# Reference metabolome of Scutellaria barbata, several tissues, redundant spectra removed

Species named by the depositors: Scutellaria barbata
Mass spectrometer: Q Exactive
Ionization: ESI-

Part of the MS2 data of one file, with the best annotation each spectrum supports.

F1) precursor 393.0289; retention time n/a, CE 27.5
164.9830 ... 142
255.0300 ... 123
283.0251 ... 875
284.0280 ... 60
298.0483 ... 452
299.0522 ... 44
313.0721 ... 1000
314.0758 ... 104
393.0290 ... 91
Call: Likely formula C17H14O9S ([M-H]-, ion C17H13O9S-). Confidence 0.95.
Peak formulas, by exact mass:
  m/z 298.0483 C16H10O6-•
  m/z 313.0721 C17H13O6- (SO3 lost)
  m/z 393.0290 C17H13O9S- precursor

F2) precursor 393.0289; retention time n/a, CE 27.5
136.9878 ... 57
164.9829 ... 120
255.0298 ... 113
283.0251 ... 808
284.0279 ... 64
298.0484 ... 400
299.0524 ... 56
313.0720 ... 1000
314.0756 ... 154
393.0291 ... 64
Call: Likely formula C17H14O9S ([M-H]-, ion C17H13O9S-). Confidence 0.95.
Peak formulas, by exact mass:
  m/z 298.0484 C16H10O6-•
  m/z 313.0720 C17H13O6- (SO3 lost)
  m/z 393.0291 C17H13O9S- precursor

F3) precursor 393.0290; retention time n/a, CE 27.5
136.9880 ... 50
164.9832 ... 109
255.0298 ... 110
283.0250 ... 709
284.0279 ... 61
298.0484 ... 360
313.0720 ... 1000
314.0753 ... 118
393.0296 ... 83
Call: Likely formula C17H14O9S ([M-H]-, ion C17H13O9S-). Confidence 0.95.
Peak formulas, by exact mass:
  m/z 298.0484 C16H10O6-•
  m/z 313.0720 C17H13O6- (SO3 lost)
  m/z 393.0296 C17H13O9S- precursor

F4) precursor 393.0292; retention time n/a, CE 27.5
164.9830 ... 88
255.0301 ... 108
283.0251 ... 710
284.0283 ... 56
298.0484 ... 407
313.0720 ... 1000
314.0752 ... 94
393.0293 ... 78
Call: Likely formula C17H14O9S ([M-H]-, ion C17H13O9S-). Confidence 0.95.
Peak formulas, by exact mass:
  m/z 298.0484 C16H10O6-•
  m/z 313.0720 C17H13O6- (SO3 lost)
  m/z 393.0293 C17H13O9S- precursor

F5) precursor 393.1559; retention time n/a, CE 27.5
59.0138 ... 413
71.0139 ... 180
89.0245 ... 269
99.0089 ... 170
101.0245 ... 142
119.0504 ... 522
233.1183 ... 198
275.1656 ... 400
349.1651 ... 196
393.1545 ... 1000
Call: Likely formula C20H26O8 ([M-H]-, ion C20H25O8-). Confidence 0.94.
Peak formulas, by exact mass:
  m/z 59.0138 C2H3O2-
  m/z 71.0139 C3H3O2-
  m/z 89.0245 C3H5O3-
  m/z 99.0089 C4H3O3-
  m/z 101.0245 C4H5O3-
  m/z 119.0504 C8H7O-
  m/z 233.1183 C14H17O3-
  m/z 275.1656 C17H23O3-
  m/z 349.1651 C19H25O6- (CO2 lost)
  m/z 393.1545 C20H25O8- precursor

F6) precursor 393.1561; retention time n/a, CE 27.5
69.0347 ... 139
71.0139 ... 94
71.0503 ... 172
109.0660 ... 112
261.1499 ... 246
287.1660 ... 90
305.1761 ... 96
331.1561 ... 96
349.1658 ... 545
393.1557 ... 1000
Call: Likely formula C20H26O8 ([M-H]-, ion C20H25O8-). Confidence 0.99.
Peak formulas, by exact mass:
  m/z 69.0347 C4H5O-
  m/z 71.0139 C3H3O2-
  m/z 71.0503 C4H7O-
  m/z 109.0660 C7H9O-
  m/z 261.1499 C16H21O3-
  m/z 287.1660 C18H23O3-
  m/z 305.1761 C18H25O4- (C2O4 lost)
  m/z 331.1561 C19H23O5- (CH2O3 lost)
  m/z 349.1658 C19H25O6- (CO2 lost)
  m/z 393.1557 C20H25O8- precursor

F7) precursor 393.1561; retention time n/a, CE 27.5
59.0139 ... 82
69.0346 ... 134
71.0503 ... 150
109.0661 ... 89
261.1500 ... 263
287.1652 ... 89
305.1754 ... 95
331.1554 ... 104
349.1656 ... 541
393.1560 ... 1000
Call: Likely formula C20H26O8 ([M-H]-, ion C20H25O8-). Confidence 0.99.
Peak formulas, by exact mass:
  m/z 59.0139 C2H3O2-
  m/z 69.0346 C4H5O-
  m/z 71.0503 C4H7O-
  m/z 109.0661 C7H9O-
  m/z 261.1500 C16H21O3-
  m/z 287.1652 C18H23O3-
  m/z 305.1754 C18H25O4- (C2O4 lost)
  m/z 331.1554 C19H23O5- (CH2O3 lost)
  m/z 349.1656 C19H25O6- (CO2 lost)
  m/z 393.1560 C20H25O8- precursor

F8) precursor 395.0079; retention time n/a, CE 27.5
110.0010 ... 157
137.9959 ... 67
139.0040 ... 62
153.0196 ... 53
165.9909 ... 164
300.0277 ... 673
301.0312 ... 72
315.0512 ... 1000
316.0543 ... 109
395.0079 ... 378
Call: Likely formula C16H12O10S ([M-H]-, ion C16H11O10S-). Class: Flavonoids. Confidence 0.99.
Peak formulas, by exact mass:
  m/z 153.0196 C7H5O4-
  m/z 300.0277 C15H8O7-•
  m/z 315.0512 C16H11O7- (SO3 lost)
  m/z 395.0079 C16H11O10S- precursor
